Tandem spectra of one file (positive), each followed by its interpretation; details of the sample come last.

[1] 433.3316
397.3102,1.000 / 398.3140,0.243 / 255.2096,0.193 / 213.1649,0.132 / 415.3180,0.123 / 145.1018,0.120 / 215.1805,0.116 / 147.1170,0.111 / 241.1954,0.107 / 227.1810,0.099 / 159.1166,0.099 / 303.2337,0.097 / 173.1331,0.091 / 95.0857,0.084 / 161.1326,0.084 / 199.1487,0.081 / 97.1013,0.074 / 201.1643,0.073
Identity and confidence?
Neutral formula C27H46O5 ([M+H-H2O]+); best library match trihydroxycholestanoic acid, SMILES C12C(O)CC3CC(O)CCC3(C)C1CC(O)C1(C)C(C(C)CCCC(C)C(=O)O)CCC21. Compound class: Steroids and steroid derivatives. Observed at 6.4 min.
Peak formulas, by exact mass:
397.3102 C27H41O2+
303.2337 C20H31O2+
241.1954 C18H25+
227.1810 C17H23+
215.1805 C16H23+
213.1649 C16H21+
201.1643 C15H21+
199.1487 C15H19+
173.1331 C13H17+
161.1326 C12H17+
159.1166 C12H15+
147.1170 C11H15+
145.1018 C11H13+
97.1013 C7H13+
95.0857 C7H11+

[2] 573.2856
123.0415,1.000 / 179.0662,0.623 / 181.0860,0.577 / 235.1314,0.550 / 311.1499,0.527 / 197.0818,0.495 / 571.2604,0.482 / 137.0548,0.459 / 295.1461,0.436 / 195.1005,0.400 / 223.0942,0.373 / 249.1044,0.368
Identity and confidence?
Unknown. Observed at 7.3 min.

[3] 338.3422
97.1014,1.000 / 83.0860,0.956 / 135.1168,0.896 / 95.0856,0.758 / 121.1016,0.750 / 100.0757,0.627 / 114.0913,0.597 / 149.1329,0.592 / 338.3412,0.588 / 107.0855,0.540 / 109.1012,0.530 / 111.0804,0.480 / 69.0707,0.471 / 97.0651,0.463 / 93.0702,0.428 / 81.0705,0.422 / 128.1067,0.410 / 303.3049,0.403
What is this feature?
Composition C22H44NO+; not identified further. Class: Fatty Acyls. Observed at 9.0 min.
Peak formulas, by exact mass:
338.3412 precursor
303.3049 C22H39+
149.1329 C11H17+
135.1168 C10H15+
128.1067 C7H14NO+
121.1016 C9H13+
114.0913 C6H12NO+
111.0804 C7H11O+
109.1012 C8H13+
107.0855 C8H11+
100.0757 C5H10NO+
97.1014 C7H13+
97.0651 C6H9O+
95.0856 C7H11+
93.0702 C7H9+
83.0860 C6H11+
81.0705 C6H9+
69.0707 C5H9+

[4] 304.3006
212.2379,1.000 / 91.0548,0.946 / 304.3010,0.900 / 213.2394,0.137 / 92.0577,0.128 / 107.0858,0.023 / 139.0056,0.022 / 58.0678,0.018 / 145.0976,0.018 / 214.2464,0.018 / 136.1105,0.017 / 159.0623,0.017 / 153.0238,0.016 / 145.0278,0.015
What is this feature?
[M]+ of C21H38N: Benzododecinium, CCCCCCCCCCCC[N+](C)(C)Cc1ccccc1, or an isomer much like it. Class: Benzene and substituted derivatives. Observed at 6.2 min.
Possible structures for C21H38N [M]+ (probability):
Benzododecinium, CCCCCCCCCCCC[N+](C)(C)Cc1ccccc1 0.96
not listed 0.04
Peak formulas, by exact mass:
304.3010 precursor
212.2379 C14H30N+
91.0548 C7H7+

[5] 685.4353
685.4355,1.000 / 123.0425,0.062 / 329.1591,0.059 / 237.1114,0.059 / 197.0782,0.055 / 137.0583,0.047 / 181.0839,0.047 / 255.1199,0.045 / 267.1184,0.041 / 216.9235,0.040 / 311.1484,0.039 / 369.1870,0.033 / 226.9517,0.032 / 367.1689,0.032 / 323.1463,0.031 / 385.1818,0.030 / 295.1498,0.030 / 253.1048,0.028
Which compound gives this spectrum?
Not annotated. Observed at 10.8 min.

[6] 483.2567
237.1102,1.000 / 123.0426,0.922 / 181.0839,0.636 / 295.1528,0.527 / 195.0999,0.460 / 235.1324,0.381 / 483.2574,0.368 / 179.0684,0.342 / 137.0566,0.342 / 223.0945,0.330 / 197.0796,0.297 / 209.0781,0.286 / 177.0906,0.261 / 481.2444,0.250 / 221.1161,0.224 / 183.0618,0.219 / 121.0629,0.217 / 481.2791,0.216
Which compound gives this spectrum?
No annotation. Observed at 10.9 min.

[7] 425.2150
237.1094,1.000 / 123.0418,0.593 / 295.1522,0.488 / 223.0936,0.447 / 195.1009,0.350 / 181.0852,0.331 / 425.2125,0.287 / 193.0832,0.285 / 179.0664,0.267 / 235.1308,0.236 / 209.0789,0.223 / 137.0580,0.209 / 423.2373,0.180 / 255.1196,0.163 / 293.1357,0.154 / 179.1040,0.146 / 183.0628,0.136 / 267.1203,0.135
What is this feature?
C20H34NaO8+; most likely C20H34O8 as [M+Na]+. No structure assigned. Observed at 11.6 min.
Peak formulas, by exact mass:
425.2125 precursor
295.1522 C14H24NaO5+
293.1357 C14H22NaO5+
267.1203 C12H20NaO5+
237.1094 C11H18NaO4+
235.1308 C12H20NaO3+
209.0789 C9H14NaO4+
193.0832 C9H14NaO3+
183.0628 C7H12NaO4+
179.1040 C9H16NaO2+
137.0580 C6H10NaO2+

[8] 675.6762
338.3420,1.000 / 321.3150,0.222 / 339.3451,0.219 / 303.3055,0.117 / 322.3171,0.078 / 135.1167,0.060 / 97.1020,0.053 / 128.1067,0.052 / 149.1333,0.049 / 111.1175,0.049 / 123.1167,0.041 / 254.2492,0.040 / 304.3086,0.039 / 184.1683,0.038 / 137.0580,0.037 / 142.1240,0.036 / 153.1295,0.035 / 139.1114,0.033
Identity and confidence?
Composition C44H87N2O2+; not identified further. Class: Fatty Acyls. Observed at 9.0 min.
Peak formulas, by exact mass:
338.3420 C22H44NO+
321.3150 C22H41O+
303.3055 C22H39+
149.1333 C11H17+
135.1167 C10H15+
128.1067 C7H14NO+
123.1167 C9H15+
111.1175 C8H15+
97.1020 C7H13+

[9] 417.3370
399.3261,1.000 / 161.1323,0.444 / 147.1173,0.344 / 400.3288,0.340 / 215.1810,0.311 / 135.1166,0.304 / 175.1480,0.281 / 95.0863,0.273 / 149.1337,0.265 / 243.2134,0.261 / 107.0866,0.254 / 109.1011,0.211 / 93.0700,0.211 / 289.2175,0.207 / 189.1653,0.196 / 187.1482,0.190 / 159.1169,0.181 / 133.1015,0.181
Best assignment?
Composition C27H45O3+; not identified further. Class: Steroids and steroid derivatives. Observed at 6.7 min.
Peak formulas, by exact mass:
399.3261 C27H43O2+
289.2175 C19H29O2+
215.1810 C16H23+
187.1482 C14H19+
175.1480 C13H19+
161.1323 C12H17+
159.1169 C12H15+
149.1337 C11H17+
147.1173 C11H15+
135.1166 C10H15+
133.1015 C10H13+
109.1011 C8H13+
107.0866 C8H11+
95.0863 C7H11+
93.0700 C7H9+

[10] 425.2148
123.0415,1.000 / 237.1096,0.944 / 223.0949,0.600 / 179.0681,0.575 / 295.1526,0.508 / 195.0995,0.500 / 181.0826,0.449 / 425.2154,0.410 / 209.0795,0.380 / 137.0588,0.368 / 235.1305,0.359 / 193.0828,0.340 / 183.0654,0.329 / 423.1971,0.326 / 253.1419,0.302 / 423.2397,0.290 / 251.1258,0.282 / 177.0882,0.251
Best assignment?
C20H34NaO8+; most likely C20H34O8 as [M+Na]+. No structure assigned. Observed at 11.1 min.
Peak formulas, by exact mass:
425.2154 precursor
295.1526 C14H24NaO5+
253.1419 C12H22NaO4+
251.1258 C12H20NaO4+
237.1096 C11H18NaO4+
235.1305 C12H20NaO3+
223.0949 C10H16NaO4+
209.0795 C9H14NaO4+
195.0995 C9H16NaO3+
183.0654 C9H11O4+
179.0681 C8H12NaO3+
177.0882 C9H14NaO2+

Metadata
Source: Ceratotherium simum simum
Acquired on: maXis
Study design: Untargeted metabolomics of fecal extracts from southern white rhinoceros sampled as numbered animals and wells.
Sample metadata: material: feces; method: C18 RP-UHPLC, positive mode, Bruker maXis Impact; extract: methanol
Dataset: SD Zoo - TheWilds - Maxis
Repository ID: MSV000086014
